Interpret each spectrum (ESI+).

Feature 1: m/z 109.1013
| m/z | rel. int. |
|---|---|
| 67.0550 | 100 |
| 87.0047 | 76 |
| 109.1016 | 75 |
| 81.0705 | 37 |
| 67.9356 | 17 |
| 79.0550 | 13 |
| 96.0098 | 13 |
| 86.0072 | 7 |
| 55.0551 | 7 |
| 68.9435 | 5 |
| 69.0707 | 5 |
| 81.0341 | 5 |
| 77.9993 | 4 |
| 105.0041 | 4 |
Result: Composition C8H13+; not identified further. tR 4.8 min.
Fragment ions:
  109.1016 precursor
  81.0705 C6H9+
  79.0550 C6H7+
  69.0707 C5H9+
  67.0550 C5H7+
  55.0551 C4H7+

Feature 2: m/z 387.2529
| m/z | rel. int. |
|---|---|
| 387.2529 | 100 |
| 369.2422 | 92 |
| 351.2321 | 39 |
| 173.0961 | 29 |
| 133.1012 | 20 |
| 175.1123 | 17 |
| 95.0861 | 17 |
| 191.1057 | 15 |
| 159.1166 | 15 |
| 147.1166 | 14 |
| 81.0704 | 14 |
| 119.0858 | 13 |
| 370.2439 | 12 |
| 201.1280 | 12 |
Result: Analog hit: a known compound | CC(CCC(=O)O)C1CCC2C3CC(=O)C4CC(O)CCC4(C)C3CCC12C | [M+H-H2O]+ | delta +13.9793 | +O -H2. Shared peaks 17, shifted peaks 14. That gives C24H35O4+. The link is tentative. tR 4.8 min.
Fragment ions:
  387.2529 precursor
  369.2422 C24H33O3+
  351.2321 C24H31O2+
  201.1280 C14H17O+
  175.1123 C12H15O+
  173.0961 C12H13O+
  159.1166 C12H15+
  147.1166 C11H15+
  133.1012 C10H13+
  119.0858 C9H11+
  95.0861 C7H11+

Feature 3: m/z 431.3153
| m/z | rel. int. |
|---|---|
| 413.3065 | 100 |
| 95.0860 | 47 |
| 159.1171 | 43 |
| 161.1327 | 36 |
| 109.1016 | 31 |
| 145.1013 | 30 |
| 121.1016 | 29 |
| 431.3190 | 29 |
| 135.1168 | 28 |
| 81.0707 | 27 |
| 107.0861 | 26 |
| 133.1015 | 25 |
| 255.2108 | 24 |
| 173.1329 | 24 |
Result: Composition C27H43O4+; not identified further. Class: Steroids and steroid derivatives. tR 4.8 min.
Fragment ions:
  431.3190 precursor
  413.3065 C27H41O3+
  255.2108 C19H27+
  173.1329 C13H17+
  161.1327 C12H17+
  159.1171 C12H15+
  145.1013 C11H13+
  135.1168 C10H15+
  133.1015 C10H13+
  121.1016 C9H13+
  109.1016 C8H13+
  107.0861 C8H11+
  95.0860 C7H11+
  81.0707 C6H9+

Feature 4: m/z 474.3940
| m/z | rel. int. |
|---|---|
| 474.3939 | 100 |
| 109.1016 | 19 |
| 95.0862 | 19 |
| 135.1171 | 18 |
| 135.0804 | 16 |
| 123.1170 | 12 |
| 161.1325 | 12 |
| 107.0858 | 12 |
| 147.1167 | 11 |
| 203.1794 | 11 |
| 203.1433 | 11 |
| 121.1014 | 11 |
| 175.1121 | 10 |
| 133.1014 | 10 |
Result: Likely formula C30H48O3 ([M+NH4]+, ion C30H52NO3+). tR 4.8 min.
Fragment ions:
  474.3939 precursor
  203.1794 C15H23+
  203.1433 C14H19O+
  175.1121 C12H15O+
  161.1325 C12H17+
  147.1167 C11H15+
  135.1171 C10H15+
  135.0804 C9H11O+
  133.1014 C10H13+
  123.1170 C9H15+
  121.1014 C9H13+
  109.1016 C8H13+
  107.0858 C8H11+
  95.0862 C7H11+

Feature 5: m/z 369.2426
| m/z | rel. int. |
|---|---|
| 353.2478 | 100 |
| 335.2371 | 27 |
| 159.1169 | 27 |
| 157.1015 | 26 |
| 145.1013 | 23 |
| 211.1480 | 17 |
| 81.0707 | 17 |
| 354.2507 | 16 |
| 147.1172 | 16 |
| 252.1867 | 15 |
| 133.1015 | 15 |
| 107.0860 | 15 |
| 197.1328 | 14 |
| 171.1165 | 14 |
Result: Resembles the [M+H-H2O]+ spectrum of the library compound (CC(C=CC(=O)O)C1CCC2C3C(=O)CC4CC(O)CCC4(C)C3CCC12C, m/z 371.2581); the precursor differs by -H2. (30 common, 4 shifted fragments) That gives C24H33O3+. Treat the relationship as a lead only. Possibly an in-source product of scan 2. tR 4.8 min.
Fragment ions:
  211.1480 C16H19+
  197.1328 C15H17+
  171.1165 C13H15+
  159.1169 C12H15+
  157.1015 C12H13+
  147.1172 C11H15+
  145.1013 C11H13+
  133.1015 C10H13+
  107.0860 C8H11+

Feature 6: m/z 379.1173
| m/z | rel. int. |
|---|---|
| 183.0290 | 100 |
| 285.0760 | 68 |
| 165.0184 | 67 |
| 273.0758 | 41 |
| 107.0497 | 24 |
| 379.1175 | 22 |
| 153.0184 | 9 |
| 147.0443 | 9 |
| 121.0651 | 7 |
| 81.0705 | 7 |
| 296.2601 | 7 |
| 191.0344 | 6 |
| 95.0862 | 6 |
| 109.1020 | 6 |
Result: Likely formula C22H18O6 ([M+H]+, ion C22H19O6+). Class: Diarylheptanoids. tR 4.8 min.
Possible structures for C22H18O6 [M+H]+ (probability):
  Phelligrin A, O=C1CC(c2ccc(O)cc2)Oc2cc(O)c(Cc3ccccc3O)c(O)c21: 0.13
  O=C1CC(c2ccc(O)cc2)Oc2c(Cc3ccccc3O)c(O)cc(O)c21 (in silico): 0.04
  something else: 0.83
Fragment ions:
  379.1175 precursor
  285.0760 C16H13O5+
  273.0758 C15H13O5+
  191.0344 C10H7O4+
  183.0290 C8H7O5+
  165.0184 C8H5O4+
  153.0184 C7H5O4+
  147.0443 C9H7O2+
  121.0651 C8H9O+
  107.0497 C7H7O+
  95.0862 C7H11+
  81.0705 C6H9+

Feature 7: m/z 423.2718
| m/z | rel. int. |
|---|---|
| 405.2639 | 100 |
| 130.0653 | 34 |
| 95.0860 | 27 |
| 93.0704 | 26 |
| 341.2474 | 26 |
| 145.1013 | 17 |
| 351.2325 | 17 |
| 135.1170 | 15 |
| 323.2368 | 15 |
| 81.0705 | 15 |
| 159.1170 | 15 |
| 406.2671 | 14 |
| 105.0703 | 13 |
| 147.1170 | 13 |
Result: Likely formula C24H38O6 ([M+H]+, ion C24H39O6+). tR 4.8 min.
Fragment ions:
  405.2639 C24H37O5+
  351.2325 C24H31O2+
  341.2474 C23H33O2+
  323.2368 C23H31O+
  159.1170 C12H15+
  147.1170 C11H15+
  145.1013 C11H13+
  135.1170 C10H15+
  105.0703 C8H9+
  95.0860 C7H11+
  93.0704 C7H9+
  81.0705 C6H9+

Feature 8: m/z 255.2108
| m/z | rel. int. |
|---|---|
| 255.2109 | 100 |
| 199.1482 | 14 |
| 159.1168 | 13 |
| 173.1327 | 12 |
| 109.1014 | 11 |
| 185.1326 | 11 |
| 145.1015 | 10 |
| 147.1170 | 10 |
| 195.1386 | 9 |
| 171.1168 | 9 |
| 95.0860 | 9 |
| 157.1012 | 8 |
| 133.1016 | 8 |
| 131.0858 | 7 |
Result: Composition C19H27+; not identified further. tR 4.9 min.
Fragment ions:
  255.2109 precursor
  199.1482 C15H19+
  185.1326 C14H17+
  173.1327 C13H17+
  171.1168 C13H15+
  159.1168 C12H15+
  157.1012 C12H13+
  147.1170 C11H15+
  145.1015 C11H13+
  133.1016 C10H13+
  131.0858 C10H11+
  109.1014 C8H13+
  95.0860 C7H11+

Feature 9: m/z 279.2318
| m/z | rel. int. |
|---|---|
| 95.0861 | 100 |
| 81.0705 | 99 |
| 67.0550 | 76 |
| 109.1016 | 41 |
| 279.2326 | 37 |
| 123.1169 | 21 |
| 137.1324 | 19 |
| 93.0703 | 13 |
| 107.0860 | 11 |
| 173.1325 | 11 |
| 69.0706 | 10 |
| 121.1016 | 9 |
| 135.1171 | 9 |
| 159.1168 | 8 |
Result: Composition C18H31O2+; not identified further. Class: Fatty Acyls. tR 4.9 min.
Fragment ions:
  279.2326 precursor
  137.1324 C10H17+
  135.1171 C10H15+
  123.1169 C9H15+
  121.1016 C9H13+
  109.1016 C8H13+
  107.0860 C8H11+
  95.0861 C7H11+
  93.0703 C7H9+
  81.0705 C6H9+
  69.0706 C5H9+
  67.0550 C5H7+

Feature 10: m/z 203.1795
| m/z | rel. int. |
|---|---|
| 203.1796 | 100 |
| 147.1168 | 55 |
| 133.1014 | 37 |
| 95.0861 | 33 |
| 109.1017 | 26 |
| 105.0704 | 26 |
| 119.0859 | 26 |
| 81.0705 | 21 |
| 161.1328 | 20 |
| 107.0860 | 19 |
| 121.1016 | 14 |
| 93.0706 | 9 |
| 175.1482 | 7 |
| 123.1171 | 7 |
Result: Composition C15H23+; not identified further. tR 4.9 min.
Fragment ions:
  203.1796 precursor
  175.1482 C13H19+
  161.1328 C12H17+
  147.1168 C11H15+
  133.1014 C10H13+
  123.1171 C9H15+
  121.1016 C9H13+
  119.0859 C9H11+
  109.1017 C8H13+
  107.0860 C8H11+
  105.0704 C8H9+
  95.0861 C7H11+
  93.0706 C7H9+
  81.0705 C6H9+

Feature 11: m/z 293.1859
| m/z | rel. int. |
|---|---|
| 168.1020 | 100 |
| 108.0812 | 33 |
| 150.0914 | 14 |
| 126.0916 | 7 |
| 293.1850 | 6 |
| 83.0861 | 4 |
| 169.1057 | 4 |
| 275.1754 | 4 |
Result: Composition C16H25N2O3+; not identified further. tR 4.9 min.
Fragment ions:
  293.1850 precursor
  275.1754 C16H23N2O2+
  168.1020 C9H14NO2+
  150.0914 C9H12NO+
  126.0916 C7H12NO+
  108.0812 C7H10N+
  83.0861 C6H11+

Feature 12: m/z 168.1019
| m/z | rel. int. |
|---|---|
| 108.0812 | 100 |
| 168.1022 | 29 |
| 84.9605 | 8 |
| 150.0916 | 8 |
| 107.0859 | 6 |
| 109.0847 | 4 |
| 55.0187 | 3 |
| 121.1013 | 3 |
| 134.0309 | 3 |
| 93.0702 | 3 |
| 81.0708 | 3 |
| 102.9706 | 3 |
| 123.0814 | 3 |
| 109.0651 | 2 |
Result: Likely formula C9H13NO2 ([M+H]+, ion C9H14NO2+). tR 4.9 min.
Fragment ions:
  168.1022 precursor
  150.0916 C9H12NO+
  108.0812 C7H10N+
  107.0859 C8H11+

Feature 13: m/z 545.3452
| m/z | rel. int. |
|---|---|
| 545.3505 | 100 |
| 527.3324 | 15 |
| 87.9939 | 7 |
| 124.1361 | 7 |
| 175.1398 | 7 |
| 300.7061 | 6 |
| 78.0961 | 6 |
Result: Not annotated. tR 4.9 min.

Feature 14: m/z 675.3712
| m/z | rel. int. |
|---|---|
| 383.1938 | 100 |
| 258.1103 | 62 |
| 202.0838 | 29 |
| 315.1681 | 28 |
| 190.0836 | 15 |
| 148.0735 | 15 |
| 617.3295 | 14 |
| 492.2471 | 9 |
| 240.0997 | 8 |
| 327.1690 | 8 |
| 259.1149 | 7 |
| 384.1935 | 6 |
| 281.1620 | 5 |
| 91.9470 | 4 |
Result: No confident match or formula. tR 4.9 min.

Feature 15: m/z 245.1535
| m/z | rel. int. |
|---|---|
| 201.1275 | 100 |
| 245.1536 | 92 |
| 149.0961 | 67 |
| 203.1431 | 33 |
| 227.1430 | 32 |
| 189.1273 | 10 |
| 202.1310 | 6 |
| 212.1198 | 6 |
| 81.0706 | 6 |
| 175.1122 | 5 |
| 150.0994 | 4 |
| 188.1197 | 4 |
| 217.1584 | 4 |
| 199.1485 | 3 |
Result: Composition C16H21O2+; not identified further. Class: Benzopyrans. tR 4.9 min.
Fragment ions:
  245.1536 precursor
  227.1430 C16H19O+
  203.1431 C14H19O+
  201.1275 C14H17O+
  189.1273 C13H17O+
  175.1122 C12H15O+
  149.0961 C10H13O+
  81.0706 C6H9+

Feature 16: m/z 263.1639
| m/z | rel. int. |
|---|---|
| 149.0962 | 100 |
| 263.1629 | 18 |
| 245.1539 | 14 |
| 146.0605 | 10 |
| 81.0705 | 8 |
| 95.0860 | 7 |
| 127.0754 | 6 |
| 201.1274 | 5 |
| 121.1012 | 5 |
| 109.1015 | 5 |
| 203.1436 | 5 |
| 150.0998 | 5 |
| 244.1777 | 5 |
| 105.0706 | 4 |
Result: Likely formula C16H22O3 ([M+H]+, ion C16H23O3+). tR 4.9 min.
Possible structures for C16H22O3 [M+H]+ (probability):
  Cc1cc(C)c2c(c1C)OC(C)(CCC(=O)O)CC2 (in silico): 0.06
  CC(=CCc1c(O)cc(C)c(C)c1C)CCC(=O)O: 0.05
  something else: 0.89
Fragment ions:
  263.1629 precursor
  245.1539 C16H21O2+
  203.1436 C14H19O+
  201.1274 C14H17O+
  149.0962 C10H13O+
  127.0754 C7H11O2+
  121.1012 C9H13+
  109.1015 C8H13+
  105.0706 C8H9+
  95.0860 C7H11+
  81.0705 C6H9+

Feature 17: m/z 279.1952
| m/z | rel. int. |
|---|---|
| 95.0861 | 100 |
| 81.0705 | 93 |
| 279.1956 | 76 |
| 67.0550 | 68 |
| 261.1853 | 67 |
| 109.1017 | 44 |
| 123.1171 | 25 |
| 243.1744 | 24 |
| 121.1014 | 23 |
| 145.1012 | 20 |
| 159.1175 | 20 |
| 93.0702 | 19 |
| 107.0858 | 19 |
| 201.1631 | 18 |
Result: Composition C17H27O3+; not identified further. tR 5.0 min.
Fragment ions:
  279.1956 precursor
  261.1853 C17H25O2+
  243.1744 C17H23O+
  159.1175 C12H15+
  145.1012 C11H13+
  123.1171 C9H15+
  121.1014 C9H13+
  109.1017 C8H13+
  107.0858 C8H11+
  95.0861 C7H11+
  93.0702 C7H9+
  81.0705 C6H9+
  67.0550 C5H7+

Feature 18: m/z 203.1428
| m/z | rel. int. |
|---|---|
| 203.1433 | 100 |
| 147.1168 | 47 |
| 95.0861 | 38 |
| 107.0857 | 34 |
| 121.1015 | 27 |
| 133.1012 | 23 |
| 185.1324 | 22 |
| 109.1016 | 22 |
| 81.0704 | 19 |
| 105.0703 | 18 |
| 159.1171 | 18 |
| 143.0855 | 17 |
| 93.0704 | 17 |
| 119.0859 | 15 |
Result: Composition C14H19O+; not identified further. Co-elutes with scan 15, which gives this ion as a fragment: possibly formed in the source. tR 5.0 min.
Fragment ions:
  203.1433 precursor
  185.1324 C14H17+
  159.1171 C12H15+
  147.1168 C11H15+
  143.0855 C11H11+
  133.1012 C10H13+
  121.1015 C9H13+
  119.0859 C9H11+
  109.1016 C8H13+
  107.0857 C8H11+
  105.0703 C8H9+
  95.0861 C7H11+
  93.0704 C7H9+
  81.0704 C6H9+

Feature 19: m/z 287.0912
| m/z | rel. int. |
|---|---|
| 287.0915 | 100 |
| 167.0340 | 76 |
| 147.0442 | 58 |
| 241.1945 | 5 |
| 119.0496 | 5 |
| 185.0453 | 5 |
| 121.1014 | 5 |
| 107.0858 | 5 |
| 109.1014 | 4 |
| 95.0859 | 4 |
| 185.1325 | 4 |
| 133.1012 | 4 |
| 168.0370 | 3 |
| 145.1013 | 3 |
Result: [M+H]+ of C16H14O5. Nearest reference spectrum Sakuranetin, COc1cc(O)c2c(c1)OC(c1ccc(O)cc1)CC2=O; the fit is partial, so an isomer is as likely. (Phenylpropanoids and polyketides > Flavonoids). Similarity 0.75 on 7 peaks. tR 5.0 min.
Fragment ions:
  287.0915 precursor
  167.0340 C8H7O4+
  147.0442 C9H7O2+
  119.0496 C8H7O+

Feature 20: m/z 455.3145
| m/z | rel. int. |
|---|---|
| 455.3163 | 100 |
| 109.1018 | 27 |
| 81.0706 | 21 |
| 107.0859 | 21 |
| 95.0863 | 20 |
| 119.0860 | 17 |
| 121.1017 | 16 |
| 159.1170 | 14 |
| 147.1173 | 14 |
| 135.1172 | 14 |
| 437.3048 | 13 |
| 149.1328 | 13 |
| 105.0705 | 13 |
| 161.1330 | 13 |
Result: Composition C29H43O4+; not identified further. tR 5.0 min.
Fragment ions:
  455.3163 precursor
  437.3048 C29H41O3+
  161.1330 C12H17+
  159.1170 C12H15+
  149.1328 C11H17+
  147.1173 C11H15+
  135.1172 C10H15+
  121.1017 C9H13+
  119.0860 C9H11+
  109.1018 C8H13+
  107.0859 C8H11+
  105.0705 C8H9+
  95.0863 C7H11+
  81.0706 C6H9+

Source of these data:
Organism or sample type: Rattus norvegicus
Instrument: Q Exactive
Study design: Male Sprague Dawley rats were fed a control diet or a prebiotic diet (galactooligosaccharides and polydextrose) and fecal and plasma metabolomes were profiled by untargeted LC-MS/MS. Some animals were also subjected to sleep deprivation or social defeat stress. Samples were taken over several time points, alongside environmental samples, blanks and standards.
Material: feces
Time: time point 2
Latitude and longitude as deposited: 42.06 N, 87.67 W
Method: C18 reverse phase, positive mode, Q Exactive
Extract: methanol-water methanol-water (1:1)
Strain: Sprague Dawley
Treatment: control diet
Dataset: ONR Primary - Stool and Plasma
Keywords: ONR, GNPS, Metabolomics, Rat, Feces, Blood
